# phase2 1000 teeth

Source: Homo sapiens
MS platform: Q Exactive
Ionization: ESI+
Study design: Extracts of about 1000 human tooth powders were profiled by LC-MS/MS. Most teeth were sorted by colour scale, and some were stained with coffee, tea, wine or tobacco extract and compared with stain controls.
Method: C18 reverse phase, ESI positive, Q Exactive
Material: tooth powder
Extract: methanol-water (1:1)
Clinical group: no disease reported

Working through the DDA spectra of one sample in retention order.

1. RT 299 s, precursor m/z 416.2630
83.0855 (504) "C6H11+",
87.0439 (228) "C4H7O2+",
95.0853 (238) "C7H11+",
109.0645 (56) "C7H9O+",
113.0594 (93) "C6H9O2+",
119.0853 (58) "C9H11+",
123.0801 (852) "C8H11O+",
133.0644 (139) "C9H9O+",
134.0678 (81),
141.0907 (64) "C8H13O2+",
151.0750 (258) "C9H11O2+",
157.0492 (68) "C7H9O4+",
167.1063 (115) "C10H15O2+",
169.0855 (653) "C9H13O3+",
169.1218 (133) "C10H17O2+",
185.1168 (77) "C10H17O3+",
195.1011 (114) "C11H15O3+",
213.1116 (999) "C11H17O4+",
231.1221 (55) "C11H19O5+",
337.1999 (68) "C19H29O5+"
C21H38NO7+; most likely C21H34O7 as [M+NH4]+. No structure assigned.

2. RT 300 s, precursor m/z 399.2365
83.0855 (259) "C6H11+",
87.0439 (137) "C4H7O2+",
95.0853 (421) "C7H11+",
109.0647 (56) "C7H9O+",
113.0594 (51) "C6H9O2+",
119.0853 (59) "C9H11+",
123.0801 (999) "C8H11O+",
141.0907 (98) "C8H13O2+",
151.0751 (303) "C9H11O2+",
154.0774 (233) "C12H10+•",
167.1063 (69) "C10H15O2+",
169.0856 (458) "C9H13O3+",
169.1220 (43) "C10H17O2+",
185.1168 (92) "C10H17O3+",
187.0960 (59) "C9H15O4+",
198.9342 (44),
213.1117 (362) "C11H17O4+",
216.9450 (61),
274.9657 (43),
276.9811 (129),
296.2938 (223),
355.0287 (62),
371.0233 (574)
Composition C21H35O7+; not identified further. Another ion of the same compound would help confirm this.

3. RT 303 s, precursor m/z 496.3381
87.0439 (57) "C4H7O2+",
104.1068 (113) "C5H14NO+",
113.0594 (48) "C6H9O2+",
143.0700 (999) "C7H11O3+",
144.0733 (315),
173.0957 (330) "C12H13O+",
174.0991 (229),
184.0730 (133) "C5H15NO4P+"
Composition C24H51NO7P+; not identified further. Likely class: Glycerophospholipids.

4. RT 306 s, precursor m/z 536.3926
81.0698 (94) "C6H9+",
123.1165 (241) "C9H15+",
135.1165 (48) "C10H15+",
152.1430 (51) "C10H18N+",
198.1483 (104) "C11H20NO2+",
238.1796 (999) "C14H24NO2+",
536.3931 (432) "precursor"
Tentative composition C31H54NO6+.

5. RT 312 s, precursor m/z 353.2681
79.0543 (59) "C6H7+",
81.0699 (377) "C6H9+",
83.0855 (92) "C6H11+",
93.0697 (100) "C7H9+",
95.0853 (433) "C7H11+",
97.1010 (64) "C7H13+",
107.0852 (78) "C8H11+",
109.1010 (246) "C8H13+",
121.1009 (173) "C9H13+",
123.1165 (195) "C9H15+",
124.1199 (64),
135.1165 (104) "C10H15+",
139.1115 (109) "C9H15O+",
140.1148 (43),
141.1270 (200) "C9H17O+",
151.1477 (50) "C11H19+",
153.1270 (76) "C10H17O+",
169.1584 (469) "C11H21O+",
183.1376 (999) "C11H19O2+",
233.2263 (45) "C17H29+",
251.2363 (472) "C17H31O+",
261.2208 (58) "C18H29O+",
279.2310 (135) "C18H31O2+",
336.2237 (48),
353.2680 (293) "precursor"
Composition C21H37O4+; not identified further.

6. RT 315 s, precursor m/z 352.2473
81.0699 (85) "C6H9+",
109.1010 (93) "C8H13+",
111.1166 (101) "C8H15+",
121.1009 (43) "C9H13+",
123.1165 (999) "C9H15+",
139.1114 (376) "C9H15O+",
167.1064 (108) "C10H15O2+",
335.2209 (344) "C20H31O4+"
C20H34NO4+; most likely C20H30O4 as [M+NH4]+. No structure assigned. Likely class: Prenol lipids.

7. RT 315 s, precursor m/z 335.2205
81.0699 (160) "C6H9+",
95.0854 (57) "C7H11+",
109.1010 (73) "C8H13+",
111.1166 (146) "C8H15+",
121.1009 (88) "C9H13+",
123.1165 (999) "C9H15+",
139.1114 (513) "C9H15O+",
167.1064 (128) "C10H15O2+",
335.2198 (113) "precursor"
Composition C20H31O4+; not identified further. Likely class: Prenol lipids. Possibly an in-source product of 6.

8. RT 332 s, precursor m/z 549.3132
83.0855 (88) "C6H11+",
87.0440 (45) "C4H7O2+",
107.0853 (19) "C8H11+",
113.0593 (114) "C6H9O2+",
125.0957 (15) "C8H13O+",
169.1218 (108) "C10H17O2+",
212.1638 (7) "C12H22NO2+",
277.1515 (9) "C13H22N2NaO3+",
319.1982 (21) "C16H28N2NaO3+",
321.1776 (96) "C15H26N2NaO4+",
407.2148 (110),
461.2961 (22) "C24H42N2NaO5+",
463.2769 (174),
505.3237 (8) "C26H46N2NaO6+",
549.3133 (999) "precursor"
C27H46N2NaO8+; most likely C27H46N2O8 as [M+Na]+. No structure assigned. Likely class: Carboxylic acids and derivatives.

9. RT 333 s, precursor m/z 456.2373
83.0855 (88) "C6H11+",
113.0598 (50) "C6H9O2+",
135.0802 (999) "C9H11O+",
143.0700 (352) "C7H11O3+",
163.1112 (43) "C11H15O+",
173.0956 (159) "C12H13O+",
191.1069 (48) "C12H15O2+",
203.1064 (446) "C13H15O2+",
211.0959 (98) "C11H15O4+",
264.2680 (401),
267.1377 (499) "C18H19O2+",
353.1748 (46) "C22H25O4+",
456.2399 (221) "precursor"
C26H34NO6+; most likely C26H30O6 as [M+NH4]+. No structure assigned. Likely class: Benzene and substituted derivatives.
Structure candidates for C26H30O6 [M+NH4]+, most likely first: 0.13 C=C(C)C(=O)OCC(O)COc1ccc(C(C)(C)c2ccc(OC(=O)C(=C)C)cc2)cc1 (in silico); 0.07 C=C(C)C(=O)Oc1ccc(C(C)(C)c2ccc(OCC(CO)OC(=O)C(=C)C)cc2)cc1; 0.80 something else

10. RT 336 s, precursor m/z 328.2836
80.0070 (40),
81.0699 (236) "C6H9+",
83.0856 (63) "C6H11+",
86.0600 (172),
93.0695 (69) "C7H9+",
95.0854 (191) "C7H11+",
97.1008 (60) "C7H13+",
104.0703 (42),
107.0852 (67) "C8H11+",
109.1011 (162) "C8H13+",
121.1010 (101) "C9H13+",
122.0964 (66),
123.1165 (223) "C9H15+",
133.9981 (44),
135.1169 (161) "C10H15+",
153.1269 (194) "C10H17O+",
163.1482 (63) "C12H19+",
214.1468 (57),
216.0965 (61),
233.2261 (76) "C17H29+",
243.2106 (60) "C18H27+",
256.2640 (86) "C16H34NO+",
261.2213 (64) "C18H29O+",
268.2644 (59) "C17H34NO+",
279.2310 (999) "C18H31O2+",
300.1568 (42),
311.2580 (43) "C19H35O3+"
Composition C19H38NO3+; not identified further. Likely class: Fatty Acyls.

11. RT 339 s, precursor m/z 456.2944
81.0699 (199) "C6H9+",
83.0855 (197) "C6H11+",
87.0440 (58) "C4H7O2+",
101.0959 (96) "C6H13O+",
107.0854 (59) "C8H11+",
109.0646 (112) "C7H9O+",
109.1010 (223) "C8H13+",
123.0802 (47) "C8H11O+",
123.1166 (505) "C9H15+",
133.1008 (54) "C10H13+",
141.0907 (197) "C8H13O2+",
151.1115 (460) "C10H15O+",
169.1220 (50) "C10H17O2+",
187.0963 (43) "C9H15O4+",
187.1325 (61) "C10H19O3+",
225.1482 (349) "C13H21O3+",
235.1324 (116) "C14H19O3+",
253.1429 (224) "C14H21O4+",
271.1529 (59) "C14H23O5+",
421.2577 (999) "C24H37O6+",
439.2682 (195) "C24H39O7+"
C24H42NO7+; most likely C24H38O7 as [M+NH4]+. No structure assigned.

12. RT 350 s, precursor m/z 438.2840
83.0855 (208) "C6H11+",
87.0439 (90) "C4H7O2+",
107.0853 (105) "C8H11+",
119.0852 (43) "C9H11+",
121.1009 (122) "C9H13+",
140.0679 (57),
147.0800 (56) "C10H11O+",
161.1322 (260) "C12H17+",
169.1219 (46) "C10H17O2+",
177.1270 (999) "C12H17O+",
179.1427 (54) "C12H19O+",
189.1269 (247) "C13H17O+",
205.1219 (188) "C13H17O2+",
207.1375 (383) "C13H19O2+",
235.1324 (170) "C14H19O3+",
403.2471 (426) "C24H35O5+"
C24H40NO6+; most likely C24H36O6 as [M+NH4]+. No structure assigned.

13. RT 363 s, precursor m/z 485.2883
83.0853 (85),
87.0438 (40),
91.0540 (182) "C7H7+",
113.0594 (90),
133.1008 (999) "C10H13+",
147.0799 (43) "C10H11O+",
149.0955 (55) "C10H13O+",
467.2184 (56)
C29H40O6, [M+H]+: CCCc1ccc(C2OC(C(O)CO)C3OC(c4ccc(CCC)cc4)OC(CCC)C3O2)cc1 or an isomer (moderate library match). Compound class: Benzene and substituted derivatives.

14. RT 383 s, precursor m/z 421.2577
81.0699 (249) "C6H9+",
83.0855 (419) "C6H11+",
85.0283 (42) "C4H5O2+",
87.0440 (104) "C4H7O2+",
93.0697 (41) "C7H9+",
95.0490 (63) "C6H7O+",
95.0854 (66) "C7H11+",
101.0959 (60) "C6H13O+",
107.0854 (102) "C8H11+",
109.0646 (144) "C7H9O+",
109.1010 (370) "C8H13+",
121.1010 (55) "C9H13+",
123.0803 (74) "C8H11O+",
123.1166 (999) "C9H15+",
133.1009 (143) "C10H13+",
139.0387 (55) "C7H7O3+",
151.0758 (46) "C9H11O2+",
151.1115 (821) "C10H15O+",
153.0544 (58) "C8H9O3+",
207.1378 (80) "C13H19O2+",
235.1325 (617) "C14H19O3+",
253.1428 (86) "C14H21O4+",
325.1638 (102) "C17H25O6+",
339.1799 (59) "C18H27O6+",
421.2577 (650) "precursor"
Composition C24H37O6+; not identified further.

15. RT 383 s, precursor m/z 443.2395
119.0853 (44) "C9H11+",
189.0884 (122) "C10H14NaO2+",
209.1172 (47) "C12H17O3+",
237.1117 (56) "C13H17O4+",
277.1405 (999) "C14H22NaO4+",
443.2405 (158) "precursor"
Composition C24H36NaO6+; not identified further. Likely class: Prenol lipids.

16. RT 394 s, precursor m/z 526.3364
81.0699 (139) "C6H9+",
83.0855 (361) "C6H11+",
87.0440 (135) "C4H7O2+",
109.0646 (140) "C7H9O+",
127.0751 (182) "C7H11O2+",
137.0595 (999) "C8H9O2+",
155.0700 (155) "C8H11O3+",
169.1221 (62) "C10H17O2+",
237.1480 (70) "C14H21O3+",
323.1846 (361) "C18H27O5+"
C28H48NO8+; most likely C28H44O8 as [M+NH4]+. No structure assigned.

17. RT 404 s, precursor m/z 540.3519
83.0855 (555) "C6H11+",
87.0440 (230) "C4H7O2+",
95.0853 (355) "C7H11+",
123.0802 (938) "C8H11O+",
141.0907 (125) "C8H13O2+",
151.0751 (388) "C9H11O2+",
169.0856 (999) "C9H13O3+",
169.1220 (168) "C10H17O2+",
187.0961 (274) "C9H15O4+",
251.1635 (48) "C15H23O3+",
269.1740 (132) "C15H25O4+",
309.2052 (121) "C18H29O4+",
337.2001 (120) "C19H29O5+",
355.2108 (120) "C19H31O6+"
C29H50NO8+; most likely C29H46O8 as [M+NH4]+. No structure assigned. Likely class: Carboxylic acids and derivatives.

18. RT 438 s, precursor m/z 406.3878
85.1011 (999) "C6H13+",
97.1011 (72) "C7H13+",
99.1165 (98) "C7H15+",
113.1321 (80) "C8H17+",
117.0907 (219) "C6H13O2+",
127.1477 (43) "C9H19+",
255.2675 (75),
313.3081 (127) "C20H41O2+",
389.3597 (44) "C23H49O4+"
C23H52NO4+; most likely C23H48O4 as [M+NH4]+. No structure assigned.
Structure candidates for C23H48O4 [M+NH4]+, most likely first: 0.23 CCCCCCCCCCCCCCOCC(C)OCC(C)OCC(C)O; 0.03 2-[2-(2-tetradecoxypropoxy)propoxy]propan-1-ol, CCCCCCCCCCCCCCOC(C)COC(C)COC(C)CO; 0.74 something else

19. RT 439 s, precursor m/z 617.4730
81.0696 (30) "C6H9+",
95.0851 (32) "C7H11+",
109.1006 (32) "C8H13+",
319.2234 (128) "C18H32NaO3+",
321.2383 (35) "C18H34NaO3+",
335.2190 (92) "C18H32NaO4+",
337.2339 (665) "C18H34NaO4+",
599.4677 (33),
617.4720 (999) "precursor"
C36H66NaO6+; most likely C36H66O6 as [M+Na]+. No structure assigned. Likely class: Fatty Acyls.

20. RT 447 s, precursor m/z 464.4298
83.0855 (70) "C6H11+",
85.1011 (999) "C6H13+",
89.0596 (684),
97.1009 (134) "C7H13+",
99.1165 (94) "C7H15+",
107.0700 (56) "C4H11O3+",
111.1165 (77) "C8H15+",
113.1323 (61) "C8H17+",
117.0908 (341) "C6H13O2+",
127.1475 (66) "C9H19+",
133.0854 (286),
141.1637 (53) "C10H21+",
151.0962 (56) "C6H15O4+",
195.1221 (274) "C8H19O5+",
197.2257 (112) "C14H29+",
255.2674 (166) "C17H35O+",
313.3091 (152),
447.3462 (80),
447.4034 (336) "C26H55O5+"
C26H58NO5+; most likely C26H54O5 as [M+NH4]+. No structure assigned. Likely class: Organooxygen compounds.
Structure candidates for C26H54O5 [M+NH4]+, most likely first: 0.19 CCCCCCCCCCCCCCOCC(C)OCC(C)OCC(C)OCC(C)O (in silico); 0.81 something else

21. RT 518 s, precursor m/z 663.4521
327.0773 (307) "C18H16O4P+",
383.1402 (500) "C22H24O4P+",
439.2026 (642) "C26H32O4P+",
495.2650 (999) "C30H40O4P+",
551.3274 (503) "C34H48O4P+",
607.3900 (309) "C38H56O4P+",
663.4549 (61) "precursor"
Composition C42H64O4P+; not identified further. Likely class: Organic phosphoric acids and derivatives.
